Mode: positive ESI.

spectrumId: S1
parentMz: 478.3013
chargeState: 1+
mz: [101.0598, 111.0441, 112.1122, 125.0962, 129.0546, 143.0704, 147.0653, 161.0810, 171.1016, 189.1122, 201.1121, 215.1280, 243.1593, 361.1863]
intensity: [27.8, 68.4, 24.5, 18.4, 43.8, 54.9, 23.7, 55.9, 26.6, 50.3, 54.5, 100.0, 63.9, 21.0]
annotation: ["C5H9O2+", "C6H7O2+", null, "C8H13O+", null, "C7H11O3+", null, "C7H13O4+", "C9H15O3+", "C9H17O4+", "C10H17O4+", "C11H19O4+", "C13H23O4+", "C17H29O8+ (loss of C6H15NO)"]
ID: Composition C23H44NO9+; not identified further. Retention time: 542 s.

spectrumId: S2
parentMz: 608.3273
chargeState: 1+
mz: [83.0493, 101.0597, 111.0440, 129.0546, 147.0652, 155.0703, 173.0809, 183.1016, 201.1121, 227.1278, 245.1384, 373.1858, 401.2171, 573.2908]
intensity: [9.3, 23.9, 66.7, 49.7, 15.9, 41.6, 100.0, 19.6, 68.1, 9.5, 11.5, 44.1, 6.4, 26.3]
annotation: ["C5H7O+", "C5H9O2+", "C6H7O2+", null, null, "C8H11O3+", "C8H13O4+", "C10H15O3+", "C10H17O4+", "C12H19O4+", "C12H21O5+", "C18H29O8+", "C20H33O8+", "C28H45O12+ (loss of H2O + NH3)"]
ID: Ion C28H50NO13+, likely [M+NH4]+ of C28H46O13; structure open. Class: Carboxylic acids and derivatives. Retention time: 533 s.
Chance of each structure for C28H46O13 [M+NH4]+: O=C(O)CCCCC(=O)OCCCCOC(=O)CCCCC(=O)OCCCCOC(=O)CCCCC(=O)OCCO (in silico), p=0.19 | not listed, p=0.81

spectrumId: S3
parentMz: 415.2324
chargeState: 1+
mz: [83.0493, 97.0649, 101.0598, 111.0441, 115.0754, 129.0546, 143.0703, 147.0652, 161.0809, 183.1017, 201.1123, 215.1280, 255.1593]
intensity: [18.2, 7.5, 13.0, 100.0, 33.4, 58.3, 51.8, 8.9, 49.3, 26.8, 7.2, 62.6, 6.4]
annotation: ["C5H7O+", "C6H9O+", "C5H9O2+", "C6H7O2+", "C6H11O2+", null, "C7H11O3+", null, "C7H13O4+", "C10H15O3+", "C10H17O4+", "C11H19O4+", "C14H23O4+ (loss of C7H12O4)"]
ID: Composition C21H35O8+; not identified further. Retention time: 530 s.

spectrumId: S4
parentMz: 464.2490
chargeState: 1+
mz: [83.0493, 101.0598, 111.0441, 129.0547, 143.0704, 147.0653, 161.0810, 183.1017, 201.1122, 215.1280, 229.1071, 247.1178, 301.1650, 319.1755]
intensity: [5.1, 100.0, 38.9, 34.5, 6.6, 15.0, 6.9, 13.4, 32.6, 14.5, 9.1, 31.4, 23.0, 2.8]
annotation: ["C5H7O+", "C5H9O2+", "C6H7O2+", null, "C7H11O3+", null, "C7H13O4+", "C10H15O3+", "C10H17O4+", "C11H19O4+", "C11H17O5+", "C11H19O6+", "C15H25O6+ (loss of C6H13NO4)", null]
ID: Ion C21H38NO10+, likely [M+NH4]+ of C21H34O10; structure open. Class: Carboxylic acids and derivatives. Retention time: 539 s.

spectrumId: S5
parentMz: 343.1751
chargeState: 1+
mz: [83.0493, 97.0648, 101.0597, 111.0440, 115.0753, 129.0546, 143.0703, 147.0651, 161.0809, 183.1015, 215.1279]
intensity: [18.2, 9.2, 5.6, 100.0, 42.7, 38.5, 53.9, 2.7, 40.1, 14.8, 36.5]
annotation: ["C5H7O+", "C6H9O+", "C5H9O2+", "C6H7O2+", "C6H11O2+", null, "C7H11O3+", null, "C7H13O4+ (loss of C10H14O3)", "C10H15O3+ (loss of C7H12O4)", "C11H19O4+ (loss of C6H8O3)"]
ID: Composition C17H27O7+; not identified further. Retention time: 530 s.

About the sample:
Source given for the study: environmental samples
Instrument: Q Exactive
Study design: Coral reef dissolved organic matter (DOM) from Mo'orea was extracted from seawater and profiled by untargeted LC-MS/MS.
Method: Q Exactive LC-MS/MS, PPL extract
Material: seawater DOM (PPL extract)
Setting: coral reef, Mo'orea
Data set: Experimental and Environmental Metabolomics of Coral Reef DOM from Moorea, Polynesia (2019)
